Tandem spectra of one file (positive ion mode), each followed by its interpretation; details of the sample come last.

{"title": "F1", "charge_state": "1+", "precursor_mz": 305.1014, "masses": [145.0644, 160.0517, 161.0595, 172.0516, 173.0231, 175.0753, 185.0594, 188.0464, 203.0699, 204.0730, 231.0647, 232.0683, 249.0753, 305.1019], "heights": [5, 6, 3, 5, 3, 5, 8, 48, 100, 4, 76, 4, 19, 3], "assignment": ["C10H9O+", "", "", "", "", "C11H11O2+", "C12H9O2+", "C11H8O3+•", "C12H11O3+", "", "C13H11O4+ (C3H6O2 lost)", "", "C13H13O5+ (C3H4O lost)", "C16H17O6+ (precursor)"]}
Result: Ion C16H17O6+, likely [M+H]+ of C16H16O6; structure open. Confidence 0.76. Collision energy 27.5.

{"title": "F2", "charge_state": "1+", "precursor_mz": 304.1904, "masses": [69.0342, 70.0658, 81.0340, 84.0813, 85.0289, 109.0285, 126.0915, 127.0392, 136.1120, 137.0596, 251.1280, 269.1384, 286.1797, 304.1902], "heights": [5, 100, 3, 5, 4, 3, 3, 7, 3, 22, 4, 3, 10, 88], "assignment": ["C4H5O+", "C4H8N+", "", "C5H10N+", "C4H5O2+", "", "", "C6H7O3+", "", "C8H9O2+", "", "", "C18H24NO2+ (H2O lost)", "C18H26NO3+ (precursor)"]}
Result: Composition C18H26NO3+; not identified further. Confidence 0.98. Collision energy 27.5.

{"title": "F3", "charge_state": "1+", "precursor_mz": 303.1334, "masses": [81.0704, 93.0703, 95.0859, 107.0859, 120.0809, 138.0548, 138.0910, 166.0497, 257.1284, 272.1150, 274.0941, 275.1386, 285.1227, 303.1333], "heights": [8, 9, 8, 7, 25, 22, 9, 36, 10, 12, 7, 5, 16, 100], "assignment": ["C6H9+", "C7H9+", "C7H11+", "C8H11+", "C8H10N+", "C7H8NO2+", "C8H12NO+", "C8H8NO3+", "C15H17N2O2+ (CH2O2 lost)", "C15H16N2O3+•", "C14H14N2O4+•", "C15H19N2O3+ (CO lost)", "C16H17N2O3+ (H2O lost)", "C16H19N2O4+ (precursor)"]}
Result: Formula C16H18N2O4 ([M+H]+), rings plus double bonds: 9. No structure assigned. Collision energy 27.5.

{"title": "F4", "charge_state": "1+", "precursor_mz": 305.1490, "masses": [70.0658, 81.0704, 91.0547, 93.0703, 112.0759, 122.0600, 124.0757, 136.0755, 140.0703, 152.0704, 164.0704, 170.0809, 182.0809, 287.1383], "heights": [5, 3, 3, 4, 6, 8, 10, 100, 5, 19, 79, 5, 20, 8], "assignment": ["", "", "", "", "C6H10NO+", "", "C7H10NO+", "C8H10NO+", "", "C8H10NO2+", "C9H10NO2+", "", "", "C16H19N2O3+ (H2O lost)"]}
Result: Level 3: related to the [M+H]+ ion of Lycorine, OC1C=C2CCN3Cc4cc5c(cc4C(C1O)C23)OCO5, with +H3N (+17.0265 Da). Ion formula C16H21N2O4+. The link is tentative. Collision energy 27.5.

{"title": "F5", "charge_state": "1+", "precursor_mz": 304.1750, "masses": [69.0705, 81.0704, 93.0703, 105.0701, 107.0857, 121.1011, 145.1012, 163.1115, 169.0859, 209.1169, 227.1275, 233.1163, 251.1274, 269.1378], "heights": [24, 44, 49, 23, 39, 26, 23, 37, 43, 44, 89, 23, 100, 63], "assignment": ["C5H9+", "C6H9+", "C7H9+", "C8H9+", "C8H11+", "C9H13+", "C11H13+", "C11H15O+", "C9H13O3+", "C12H17O3+ (C2H9NO3 lost)", "C12H19O4+ (C2H7NO2 lost)", "", "C14H19O4+ (2 H2O + NH3 lost)", "C14H21O5+ (H2O + NH3 lost)"]}
Result: Ion C14H26NO6+, likely [M+NH4]+ of C14H22O6; structure open. Confidence 0.95. Collision energy 27.5.

{"title": "F6", "charge_state": "1+", "precursor_mz": 304.2474, "masses": [55.0551, 69.0341, 69.0706, 70.0658, 83.0861, 86.0605, 87.0445, 98.0604, 156.1745, 224.2007, 242.2111, 243.2145, 286.2372, 304.2477], "heights": [5, 3, 4, 9, 4, 9, 19, 58, 10, 8, 100, 4, 20, 50], "assignment": ["C4H7+", "", "", "C4H8N+", "C6H11+", "C4H8NO+", "C4H7O2+", "C5H8NO+", "C10H22N+", "C14H26NO+ (C2H8O3 lost)", "C14H28NO2+ (C2H6O2 lost)", "", "C16H32NO3+ (H2O lost)", "C16H34NO4+ (precursor)"]}
Result: Ion C16H34NO4+, likely [M+H]+ of C16H33NO4; structure open. Confidence 0.99. Collision energy 27.5.

{"title": "F7", "charge_state": "1+", "precursor_mz": 302.2108, "masses": [57.0706, 81.0704, 91.0546, 120.0809, 123.1170, 132.0807, 134.0963, 147.1166, 176.1069, 183.1374, 230.1174, 260.2006, 284.2002, 302.2109], "heights": [12, 9, 4, 8, 4, 4, 7, 5, 5, 4, 7, 9, 11, 100], "assignment": ["C4H9+", "C6H9+", "C7H7+", "C8H10N+", "C9H15+", "C9H10N+", "C9H12N+", "C11H15+", "C11H14NO+", "C11H19O2+", "C14H16NO2+ (C5H12 lost)", "C17H26NO+ (C2H2O lost)", "C19H26NO+ (H2O lost)", "C19H28NO2+ (precursor)"]}
Result: Composition C19H28NO2+; not identified further. Confidence 0.97. Collision energy 27.5.

{"title": "F8", "charge_state": "1+", "precursor_mz": 304.2475, "masses": [55.0550, 69.0340, 69.0705, 70.0658, 83.0859, 86.0605, 87.0445, 98.0603, 156.1745, 224.2003, 242.2109, 243.2148, 286.2371, 304.2476], "heights": [6, 3, 3, 8, 4, 9, 18, 61, 10, 8, 100, 4, 18, 45], "assignment": ["C4H7+", "", "", "C4H8N+", "C6H11+", "C4H8NO+", "C4H7O2+", "C5H8NO+", "C10H22N+", "C14H26NO+ (C2H8O3 lost)", "C14H28NO2+ (C2H6O2 lost)", "", "C16H32NO3+ (H2O lost)", "C16H34NO4+ (precursor)"]}
Result: Ion C16H34NO4+, likely [M+H]+ of C16H33NO4; structure open. Confidence 0.99. Collision energy 27.5.

{"title": "F9", "charge_state": "1+", "precursor_mz": 304.2265, "masses": [69.0698, 84.0813, 87.0446, 95.0858, 98.0968, 118.0652, 119.0731, 120.0809, 136.0617, 196.2060, 218.1901, 228.2321, 242.2112, 304.2272], "heights": [2, 2, 27, 2, 2, 10, 9, 2, 16, 4, 63, 2, 35, 100], "assignment": ["", "", "C4H7O2+", "", "", "C8H8N+", "C8H9N+•", "", "", "C13H26N+", "C15H24N+ (C4H6O2 lost)", "", "", "C19H30NO2+ (precursor)"]}
Result: Composition C19H30NO2+; not identified further. Confidence 0.92. Collision energy 27.5.

{"title": "F10", "charge_state": "1+", "precursor_mz": 304.1862, "masses": [70.0658, 74.0607, 84.0814, 86.0969, 101.0712, 114.0552, 127.0866, 157.1334, 185.0921, 185.1283, 187.1440, 201.1233, 215.1388, 286.1389], "heights": [31, 15, 9, 100, 8, 14, 8, 32, 22, 15, 31, 15, 17, 16], "assignment": ["C4H8N+", "C3H8NO+", "C5H10N+", "C5H12N+", "C4H9N2O+", "C5H8NO2+", "C6H11N2O+", "C8H17N2O+", "C8H13N2O3+", "C9H17N2O2+", "C9H19N2O2+", "C9H17N2O3+", "C10H19N2O3+ (C3H7NO2 lost)", ""]}
Result: Ion C13H26N3O5+, likely [M+H]+ of C13H25N3O5; structure open. Class: Polypeptides. Confidence 0.95. Collision energy 27.5.
Chance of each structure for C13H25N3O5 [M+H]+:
- 0.23 Ile-Ala-Thr, CCC(C)C(N)C(=O)NC(C)C(=O)NC(C(=O)O)C(C)O
- 0.06 Leu-Ala-Thr, CC(C)CC(N)C(=O)NC(C)C(=O)NC(C(=O)O)C(C)O
- 0.71 not listed

{"title": "F11", "charge_state": "1+", "precursor_mz": 304.2992, "masses": [67.0548, 81.0702, 91.0548, 113.0598, 121.0887, 134.0963, 135.1044, 148.1118, 162.1277, 176.1431, 204.1746, 218.1898, 232.2060, 304.2993], "heights": [1, 1, 1, 1, 12, 5, 1, 6, 1, 2, 1, 1, 1, 100], "assignment": ["C5H7+", "C6H9+", "C7H7+", "", "C8H11N+•", "C9H12N+", "C9H13N+•", "C10H14N+", "C11H16N+", "C12H18N+", "C14H22N+", "C15H24N+ (C6H14 lost)", "C16H26N+ (C5H12 lost)", "C21H38N+ (precursor)"]}
Result: Composition C21H38N+; not identified further. Class: Pyridines and derivatives. Confidence 0.90. Collision energy 27.5.

{"title": "F12", "charge_state": "1+", "precursor_mz": 303.1336, "masses": [110.0602, 120.0445, 122.0600, 124.0758, 134.0600, 140.0704, 141.0782, 142.0861, 162.0547, 258.1122, 261.1231, 279.1334, 286.1067, 303.1332], "heights": [5, 10, 3, 4, 3, 7, 6, 16, 100, 3, 7, 3, 3, 18], "assignment": ["C6H8NO+", "C7H6NO+", "", "", "", "C7H10NO2+", "", "C7H12NO2+", "C9H8NO2+", "", "C14H17N2O3+ (C2H2O lost)", "", "", "C16H19N2O4+ (precursor)"]}
Result: Level 4: C16H18N2O4 | [M+H]+. Collision energy 27.5.

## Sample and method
Source given for the study: Coriandrum sativum
Instrument: Q Exactive
Title: Reference metabolome of Coriandrum sativum, several tissues, redundant spectra removed
